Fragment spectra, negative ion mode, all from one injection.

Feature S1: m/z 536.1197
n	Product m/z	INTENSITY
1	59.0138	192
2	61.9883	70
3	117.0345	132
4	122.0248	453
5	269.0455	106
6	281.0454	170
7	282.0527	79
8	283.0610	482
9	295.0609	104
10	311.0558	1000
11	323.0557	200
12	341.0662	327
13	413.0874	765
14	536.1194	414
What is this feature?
Best ion formula, uncertain: C27H22NO11-. Estimated probability 0.59. Energy setting: 27.5.
Annotated peaks: 536.1194 C27H22NO11- (precursor) | 413.0874 C21H17O9- | 341.0662 C18H13O7- | 323.0557 C18H11O6- | 311.0558 C17H11O6- | 295.0609 C17H11O5- | 283.0610 C16H11O5- | 281.0454 C16H9O5- | 269.0455 C15H9O5- | 122.0248 C6H4NO2- | 117.0345 C8H5O- | 59.0138 C2H3O2-

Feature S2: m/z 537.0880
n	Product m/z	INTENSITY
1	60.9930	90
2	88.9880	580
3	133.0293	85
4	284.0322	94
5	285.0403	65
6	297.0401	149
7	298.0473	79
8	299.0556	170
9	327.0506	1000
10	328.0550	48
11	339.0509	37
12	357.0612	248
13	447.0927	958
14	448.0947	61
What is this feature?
The ion is C23H21O15-. Estimated probability 0.99. Energy setting: 27.5.
Annotated peaks: 447.0927 C21H19O11- | 357.0612 C18H13O8- | 327.0506 C17H11O7- | 299.0556 C16H11O6- | 297.0401 C16H9O6- | 285.0403 C15H9O6- | 133.0293 C8H5O2- | 88.9880 C2HO4- | 60.9930 CHO3-

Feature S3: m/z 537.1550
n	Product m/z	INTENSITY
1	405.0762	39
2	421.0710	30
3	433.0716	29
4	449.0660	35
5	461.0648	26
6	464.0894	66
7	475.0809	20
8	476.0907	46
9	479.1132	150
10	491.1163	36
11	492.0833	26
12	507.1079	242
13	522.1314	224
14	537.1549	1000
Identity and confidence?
C32H25O8-; most likely C32H26O8 as [M-H]-. No structure assigned. Estimated probability 0.97. Energy setting: 27.5.
Annotated peaks: 537.1549 C32H25O8- (precursor) | 522.1314 C31H22O8-• | 507.1079 C30H19O8- | 479.1132 C29H19O7- | 476.0907 C29H16O7-• | 464.0894 C28H16O7-•

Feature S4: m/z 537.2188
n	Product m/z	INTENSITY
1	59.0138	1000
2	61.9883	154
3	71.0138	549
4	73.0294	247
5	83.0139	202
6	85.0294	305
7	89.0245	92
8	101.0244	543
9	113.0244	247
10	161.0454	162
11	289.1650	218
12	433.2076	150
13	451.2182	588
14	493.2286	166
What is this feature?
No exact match. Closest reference: a known compound, CC12CCC(C(OC3OC(COC4OCC(O)(CO)C4O)C(O)C(O)C3O)C1)C(C)(C)O2 ([M+HCOO]- 509.2240), shifted by +27.9949 (+CO). 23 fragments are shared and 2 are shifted. Ion C23H37O14-, neutral C22H36O12. The link is tentative. Energy setting: 27.5.
Annotated peaks: 161.0454 C6H9O5- | 113.0244 C5H5O3- | 101.0244 C4H5O3- | 89.0245 C3H5O3- | 85.0294 C4H5O2- | 83.0139 C4H3O2- | 73.0294 C3H5O2- | 71.0138 C3H3O2- | 59.0138 C2H3O2-

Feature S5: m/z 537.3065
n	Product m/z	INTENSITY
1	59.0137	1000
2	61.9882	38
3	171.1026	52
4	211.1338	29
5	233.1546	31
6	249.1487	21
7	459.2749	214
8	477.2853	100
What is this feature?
The ion is C29H45O9-. Estimated probability 0.99. Energy setting: 27.5.
Annotated peaks: 477.2853 C27H41O7- | 459.2749 C27H39O6- | 171.1026 C9H15O3- | 59.0137 C2H3O2-

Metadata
Organism listed for the study: Erythrina variegata
Mass spectrometer: Q Exactive
Data set: Reference metabolome of Erythrina variegata, several tissues, redundant spectra removed
